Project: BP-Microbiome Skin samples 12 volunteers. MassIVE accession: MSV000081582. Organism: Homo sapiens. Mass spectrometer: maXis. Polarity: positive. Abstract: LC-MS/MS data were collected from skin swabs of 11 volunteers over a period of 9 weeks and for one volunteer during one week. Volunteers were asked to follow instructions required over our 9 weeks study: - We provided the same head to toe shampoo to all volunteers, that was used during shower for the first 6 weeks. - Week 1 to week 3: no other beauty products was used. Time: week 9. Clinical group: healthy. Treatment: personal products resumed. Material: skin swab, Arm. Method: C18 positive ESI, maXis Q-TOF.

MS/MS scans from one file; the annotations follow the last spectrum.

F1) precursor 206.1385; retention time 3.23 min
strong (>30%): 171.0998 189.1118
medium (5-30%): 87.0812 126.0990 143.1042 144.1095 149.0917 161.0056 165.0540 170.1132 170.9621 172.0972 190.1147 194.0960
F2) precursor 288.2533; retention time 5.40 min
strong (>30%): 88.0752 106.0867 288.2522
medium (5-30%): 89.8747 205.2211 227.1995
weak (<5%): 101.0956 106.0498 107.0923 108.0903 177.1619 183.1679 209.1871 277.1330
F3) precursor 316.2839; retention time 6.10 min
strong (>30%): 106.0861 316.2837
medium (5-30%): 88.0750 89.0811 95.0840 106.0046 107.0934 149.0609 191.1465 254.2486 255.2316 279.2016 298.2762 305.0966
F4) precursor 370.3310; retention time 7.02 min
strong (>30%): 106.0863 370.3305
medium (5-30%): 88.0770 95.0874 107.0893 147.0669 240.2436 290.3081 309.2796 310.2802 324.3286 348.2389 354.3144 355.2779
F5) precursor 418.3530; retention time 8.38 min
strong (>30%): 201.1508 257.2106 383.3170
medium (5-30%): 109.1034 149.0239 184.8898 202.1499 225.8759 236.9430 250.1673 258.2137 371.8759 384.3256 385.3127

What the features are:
F1 (206.1385): Ion formula C9H20NO4+; adduct and structure open.
Peak formulas, by exact mass: 189.1118 C9H17O4+ (NH3 lost); 172.0972 C8H14NO3+ (CH6O lost); 87.0812 C5H11O+
F2 (288.2533): Lauryl diethanolamide, CCCCCCCCCCCC(=O)N(CCO)CCO or a close isomer (C16H33NO3, [M+H]+). Class: Fatty Acyls.
Peak formulas, by exact mass: 288.2522 C16H34NO3+ precursor; 227.1995 C14H27O2+ (C2H7NO lost); 106.0867 C4H12NO2+; 106.0498 C3H8NO3+; 101.0956 C6H13O+; 88.0752 C4H10NO+
Structure candidates for C16H33NO3 [M+H]+, most likely first: Lauryl diethanolamide, CCCCCCCCCCCC(=O)N(CCO)CCO, p=15%; not listed, p=85%
F3 (316.2839): C18H38NO3+; most likely C18H37NO3 as [M+H]+. No structure assigned. Class: Fatty Acyls.
Peak formulas, by exact mass: 316.2837 C18H38NO3+ precursor; 298.2762 C18H36NO2+ (H2O lost); 255.2316 C16H31O2+ (C2H7NO lost); 254.2486 C16H32NO+ (C2H6O2 lost); 106.0861 C4H12NO2+; 95.0840 C7H11+; 88.0750 C4H10NO+
Structure candidates for C18H37NO3 [M+H]+, most likely first: N,N-bis(2-hydroxyethyl)tetradecanamide, CCCCCCCCCCCCCC(=O)N(CCO)CCO, p=43%; not listed, p=57%
F4 (370.3310): Ion formula C22H44NO3+; adduct and structure open.
Peak formulas, by exact mass: 370.3305 C22H44NO3+ precursor; 324.3286 C21H42NO+ (CH2O2 lost); 309.2796 C20H37O2+ (C2H7NO lost); 106.0863 C4H12NO2+; 88.0770 C4H10NO+
F5 (418.3530): Ion formula C23H48NO5+; adduct and structure open. Class: Glycerolipids.
Peak formulas, by exact mass: 383.3170 C23H43O4+ (H2O + NH3 lost); 257.2106 C15H29O3+
